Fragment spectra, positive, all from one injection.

{"Title": 1, "ParentMz": 760.4896, "ChargeState": "1+", "x": [120.9655, 145.9969, 164.0073, 184.0722, 437.2033, 439.2191, 597.4841, 619.4659, 637.4764, 717.4422, 760.4841], "intensity": [325, 23, 702, 158, 41, 33, 322, 999, 38, 208, 144], "assignment": ["", "", "C2H8NNaO4P+", "", "C21H35NaO6P+", "", "", "C39H64NaO4+", "", "C39H67NaO8P+ (C2H5N lost)", "C41H72NNaO8P+ (precursor)"]}
-> Composition C41H72NNaO8P+; not identified further. Likely class: Glycerophospholipids. RT 589 s. Energy setting: 27.

{"Title": 2, "ParentMz": 711.5292, "ChargeState": "1+", "x": [79.0573, 79.0602, 151.0470, 152.0309, 169.0575, 412.2444, 429.2696, 431.2846, 564.4719, 583.4650, 666.5025, 694.4977, 711.5237], "intensity": [38, 9, 11, 9, 15, 10, 130, 18, 26, 8, 7, 56, 999], "assignment": ["", "", "C5H8N2NaO2+", "C5H7NNaO3+", "C5H10N2NaO3+", "C23H35NNaO4+", "C23H38N2NaO4+", "C23H40N2NaO4+", "C36H63NNaO2+", "", "C40H69NNaO5+ (CH3NO lost)", "C41H69NNaO6+ (NH3 lost)", "C41H72N2NaO6+ (precursor)"]}
-> Likely formula C41H72N2O6 ([M+Na]+, ion C41H72N2NaO6+). Likely class: Carboxylic acids and derivatives. RT 589 s. Energy setting: 27.
Candidates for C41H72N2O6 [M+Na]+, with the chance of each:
0.18 CCCCCC=CCC=CC(CCCCCCC(=O)NC(CCC(N)=O)C(=O)O)OC(=O)CCCCCCCC=CCCCCCCCC (in silico)
0.04 CCCCCCCCC=CCCCCCCCC(=O)OC(C)CCCC=CCC=CCCCCCCCC(=O)NC(CCC(N)=O)C(=O)O (in silico)
0.78 other

{"Title": 3, "ParentMz": 741.5167, "ChargeState": "1+", "x": [81.0696, 93.0696, 95.0850, 96.0883, 107.0850, 109.1007, 121.1005, 122.1038, 135.1161, 184.0722, 185.0755, 263.2367, 264.2389, 598.4875, 599.4906, 600.4936], "intensity": [51, 24, 48, 23, 22, 25, 39, 29, 23, 221, 21, 22, 25, 232, 179, 999], "assignment": ["C6H9+", "", "C7H11+", "", "", "", "", "", "", "C5H15NO4P+", "", "", "", "", "", "C38H66NO4+"]}
-> Formula only (level 4): C40H73N2O8P, [M+H]+. RT 590 s. Energy setting: 27.

{"Title": 4, "ParentMz": 592.4938, "ChargeState": "1+", "x": [81.0695, 83.0851, 91.0538, 93.0695, 95.0851, 97.1007, 99.0799, 105.0693, 107.0850, 109.1006, 119.0849, 121.1005, 125.0954, 133.1004, 135.0797, 135.1161, 139.1110, 143.1058, 147.1159, 149.1316, 151.1108, 153.0901, 159.1159, 161.1315, 163.1107, 171.1005, 173.1314, 175.1470, 179.1419, 189.1109, 195.1367, 241.1935, 259.2040, 263.2353, 277.2143, 295.2248], "intensity": [123, 85, 47, 98, 172, 241, 165, 66, 118, 77, 78, 82, 495, 126, 54, 122, 58, 46, 75, 108, 180, 69, 57, 264, 82, 339, 49, 52, 177, 611, 79, 91, 128, 66, 999, 244], "assignment": ["C6H9+", "C6H11+", "C7H7+", "C7H9+", "C7H11+", "C7H13+", "C6H11O+", "C8H9+", "C8H11+", "C8H13+", "C9H11+", "C9H13+", "C8H13O+", "C10H13+", "C9H11O+", "C10H15+", "C9H15O+", "C8H15O2+", "C11H15+", "C11H17+", "C10H15O+", "C9H13O2+", "C12H15+", "C12H17+", "C11H15O+", "C9H15O3+", "C13H17+", "C13H19+", "C12H19O+", "C9H17O4+", "C12H19O2+", "C18H25+", "C18H27O+", "C18H31O+", "C18H29O2+", "C18H31O3+"]}
-> Tentative composition C36H66NO5+. RT 596 s. Energy setting: 27.

{"Title": 5, "ParentMz": 584.5617, "ChargeState": "1+", "x": [89.0593, 133.0852, 256.2618, 283.2613, 284.2928, 311.2927, 312.3242, 566.5469, 584.5576], "intensity": [7, 9, 92, 6, 60, 5, 12, 23, 999], "assignment": ["", "", "C16H34NO+", "C18H35O2+", "C18H38NO+", "C20H39O2+", "C20H42NO+", "C36H72NO3+ (H2O lost)", "C36H74NO4+ (precursor)"]}
-> Composition C36H74NO4+; not identified further. Likely class: Sphingolipids. RT 598 s. Energy setting: 27.

{"Title": 6, "ParentMz": 700.4926, "ChargeState": "1+", "x": [81.0696, 95.0851, 109.1005, 121.1004, 184.0722, 185.0758, 225.2197, 256.2616, 304.2613, 559.4686], "intensity": [28, 47, 26, 29, 124, 24, 33, 53, 23, 999], "assignment": ["", "C7H11+", "", "", "C5H15NO4P+", "", "", "C16H34NO+", "", "C36H63O4+"]}
-> Composition C38H71NO8P+; not identified further. Likely class: Glycerophospholipids. RT 599 s. Energy setting: 27.

{"Title": 7, "ParentMz": 538.5201, "ChargeState": "1+", "x": [95.0850, 161.1313, 227.1990, 239.1624, 255.2303, 256.2617, 274.2723, 282.2770, 283.2613, 309.2557, 309.2766, 310.3085, 338.3396, 538.5158], "intensity": [7, 7, 13, 7, 5, 257, 8, 9, 7, 5, 185, 9, 22, 999], "assignment": ["", "", "C14H27O2+", "", "", "C16H34NO+", "", "", "", "", "C20H37O2+", "", "C22H44NO+", "C34H68NO3+ (precursor)"]}
-> Composition C34H68NO3+; not identified further. RT 602 s. Energy setting: 27.
Candidates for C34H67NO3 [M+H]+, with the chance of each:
0.13 CCCCCCCCC=CCCCCCCCC(=O)OCCN(CCO)CCCCCCCCCCCC (in silico)
0.87 other

{"Title": 8, "ParentMz": 471.3834, "ChargeState": "1+", "x": [147.0795, 165.0900, 205.1211, 207.1002, 247.1312], "intensity": [23, 61, 36, 999, 302], "assignment": ["", "C10H13O2+", "", "C12H15O3+", "C15H19O3+"]}
-> Composition C31H51O3+; not identified further. Likely class: Prenol lipids. RT 605 s. Energy setting: 27.

{"Title": 9, "ParentMz": 902.5762, "ChargeState": "1+", "x": [79.0536, 81.0695, 91.0535, 93.0691, 95.0851, 97.1006, 105.0689, 107.0848, 109.1002, 117.0688, 119.0845, 123.1159, 131.0845, 133.1002, 145.1000, 159.1155, 173.1310, 201.1621, 267.2085, 267.2661, 341.3025, 395.3129, 599.4993, 603.5254, 625.5150], "intensity": [20, 53, 46, 29, 84, 25, 40, 25, 39, 35, 44, 24, 40, 20, 38, 31, 21, 47, 28, 25, 779, 36, 208, 22, 999], "assignment": ["", "C6H9+", "C7H7+", "", "C7H11+", "", "", "", "", "", "C9H11+", "", "", "", "", "", "", "C15H21+", "", "", "C21H41O3+", "", "C39H67O4+", "", ""]}
-> phosphatidylinositol; PI 38:5; C47H81O13P; [M+NH4]+. Only the total of carbons and double bonds is known. RT 607 s. Energy setting: 27.

{"Title": 10, "ParentMz": 704.5230, "ChargeState": "1+", "x": [86.0960, 184.0721], "intensity": [22, 999], "assignment": ["", "C5H15NO4P+"]}
-> Likely formula C38H74NO8P ([M+H]+, ion C38H75NO8P+). Likely class: Glycerophospholipids. RT 607 s. Energy setting: 27.

{"Title": 11, "ParentMz": 526.5197, "ChargeState": "1+", "x": [89.0593, 133.0852, 177.1106, 208.2046, 242.2463, 255.2298, 256.2618, 269.2459, 270.2773, 274.2727, 283.2612, 284.2930, 297.2767, 298.3085, 311.2925, 327.1989, 526.5159], "intensity": [13, 17, 5, 15, 22, 5, 149, 19, 62, 7, 54, 17, 125, 6, 17, 9, 999], "assignment": ["", "", "", "C14H26N+", "C15H32NO+", "", "C16H34NO+", "C17H33O2+", "C17H36NO+", "C16H36NO2+", "C18H35O2+", "C18H38NO+", "C19H37O2+", "", "C20H39O2+", "", "C33H68NO3+ (precursor)"]}
-> Tentative composition C33H68NO3+. RT 617 s. Energy setting: 27.

{"Title": 12, "ParentMz": 702.5070, "ChargeState": "1+", "x": [86.0960, 184.0723, 185.0755, 561.4846], "intensity": [21, 999, 143, 69], "assignment": ["", "C5H15NO4P+", "", "C36H65O4+"]}
-> Composition C38H73NO8P+; not identified further. Likely class: Glycerophospholipids. RT 633 s. Energy setting: 27.

{"Title": 13, "ParentMz": 854.5761, "ChargeState": "1+", "x": [95.0851, 109.1004, 265.2512, 577.5154], "intensity": [30, 22, 39, 999], "assignment": ["", "", "", "C37H69O4+"]}
-> Fragments are those of a phosphatidylinositol. Mass fits PI 34:1, C43H81O13P, as [M+NH4]+. RT 636 s. Energy setting: 27.

{"Title": 14, "ParentMz": 606.5099, "ChargeState": "1+", "x": [81.0696, 83.0852, 93.0695, 95.0851, 97.1007, 99.0799, 107.0850, 109.1006, 121.1005, 125.0954, 133.1005, 135.0796, 135.1160, 139.0747, 145.1001, 147.1160, 149.1315, 151.1108, 153.0900, 157.1212, 161.1315, 163.1107, 163.1470, 173.1316, 175.1470, 179.1419, 185.1160, 203.1264, 226.1787, 231.2091, 241.1935, 259.2039, 263.2351, 277.2143, 291.2297, 309.2405], "intensity": [82, 54, 74, 107, 147, 338, 135, 81, 85, 350, 66, 129, 117, 77, 52, 76, 87, 194, 138, 55, 197, 120, 53, 49, 89, 117, 67, 452, 49, 63, 157, 220, 77, 999, 170, 220], "assignment": ["C6H9+", "C6H11+", "C7H9+", "C7H11+", "C7H13+", "C6H11O+", "C8H11+", "C8H13+", "C9H13+", "C8H13O+", "C10H13+", "C9H11O+", "C10H15+", "C8H11O2+", "C11H13+", "C11H15+", "C11H17+", "C10H15O+", "C9H13O2+", "C9H17O2+", "C12H17+", "C11H15O+", "C12H19+", "C13H17+", "C13H19+", "C12H19O+", "C10H17O3+", "C10H19O4+", "C13H24NO2+", "C17H27+", "C18H25+", "C18H27O+", "C18H31O+", "C18H29O2+", "C19H31O2+", "C19H33O3+"]}
-> Likely formula C37H64O5 ([M+NH4]+, ion C37H68NO5+). RT 644 s. Energy setting: 27.

{"Title": 15, "ParentMz": 766.5361, "ChargeState": "1+", "x": [81.0696, 86.0960, 95.0851, 109.1006, 123.1161, 146.9809, 184.0721, 239.2353, 265.2507, 339.2870, 561.4842, 577.5153, 583.4659, 625.5152, 707.4579, 766.5312], "intensity": [26, 105, 45, 28, 21, 403, 101, 26, 40, 46, 174, 999, 629, 87, 222, 150], "assignment": ["", "C5H12N+", "C7H11+", "", "", "C2H5NaO4P+", "", "", "", "C21H39O3+", "", "", "", "", "C38H69NaO8P+ (C3H9N lost)", "C41H78NNaO8P+ (precursor)"]}
-> Composition C41H78NNaO8P+; not identified further. Likely class: Glycerophospholipids. RT 649 s. Energy setting: 27.

{"Title": 16, "ParentMz": 532.4362, "ChargeState": "1+", "x": [97.1007, 111.1163, 195.1004, 205.1210, 207.1003, 221.1158, 247.1312, 249.1105, 263.1261, 413.3752, 431.3856, 473.3960], "intensity": [28, 25, 31, 82, 396, 96, 65, 173, 49, 137, 290, 999], "assignment": ["", "", "", "C13H17O2+", "C12H15O3+", "C13H17O3+", "C15H19O3+", "C14H17O4+", "C15H19O4+", "C29H49O+", "C29H51O2+", "C31H53O3+ (C2H5NO lost)"]}
-> Composition C33H58NO4+; not identified further. Likely class: Prenol lipids. RT 650 s. Energy setting: 27.

{"Title": 17, "ParentMz": 486.3940, "ChargeState": "1+", "x": [81.0695, 95.0851, 137.1317, 165.0900, 207.1003, 247.1312, 427.3543, 469.3647], "intensity": [24, 23, 48, 32, 999, 40, 21, 76], "assignment": ["", "", "C10H17+", "", "C12H15O3+", "C15H19O3+", "", "C31H49O3+ (NH3 lost)"]}
-> Composition C31H52NO3+; not identified further. Likely class: Prenol lipids. RT 652 s. Energy setting: 27.

{"Title": 18, "ParentMz": 788.5429, "ChargeState": "1+", "x": [81.0695, 95.0851, 97.1007, 109.1006, 123.1162, 184.0721, 263.2351, 267.2664, 341.3027, 350.2667, 603.5308], "intensity": [40, 55, 23, 33, 26, 57, 33, 22, 22, 30, 999], "assignment": ["C6H9+", "C7H11+", "", "", "", "", "", "", "", "", "C39H71O4+"]}
-> Fragments are those of a phosphatidylserine. Mass fits PS 36:2, C42H78NO10P, as [M+H]+. RT 652 s. Energy setting: 27.

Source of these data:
Sample origin: Helicoverpa armigera
Instrument: Thermo Fusion Tribrid Orbitrap
This injection: method: positive mode; time: early response (0.5-6 h); treatment: artificial diet with rCanPI-7 protease inhibitor; medium: artificial diet; material: whole larvae; sample source: Early
Data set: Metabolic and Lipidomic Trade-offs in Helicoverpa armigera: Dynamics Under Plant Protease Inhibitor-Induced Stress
